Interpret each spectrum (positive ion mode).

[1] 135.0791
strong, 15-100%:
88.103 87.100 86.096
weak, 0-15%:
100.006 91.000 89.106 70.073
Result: No confident match or formula. Observed at 1.0 min.

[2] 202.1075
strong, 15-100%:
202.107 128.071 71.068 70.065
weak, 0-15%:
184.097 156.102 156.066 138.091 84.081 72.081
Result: Composition C9H16NO4+; not identified further. Observed at 1.0 min.
Annotated peaks: 70.065 = C4H8N+; 72.081 = C4H10N+; 84.081 = C5H10N+; 128.071 = C6H10NO2+ loss of C3H6O2; 138.091 = C8H12NO+ loss of CH2O2 + H2O; 156.066 = C7H10NO3+ loss of C2H6O; 156.102 = C8H14NO2+ loss of CH2O2; 184.097 = C9H14NO3+ loss of H2O; 202.107 = precursor

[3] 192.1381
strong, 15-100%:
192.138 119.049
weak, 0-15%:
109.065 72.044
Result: Composition C12H18NO+; not identified further. Class: Benzene and substituted derivatives. Observed at 1.0 min.
Annotated peaks: 72.044 = C3H6NO+; 109.065 = C7H9O+ loss of C5H9N; 119.049 = C8H7O+ loss of C4H11N; 192.138 = precursor

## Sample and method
Source: Mus musculus
Acquired on: Q Exactive
Extract: 70% methanol
Material: cecum
Dataset: BAAT knockout mouse metabolome
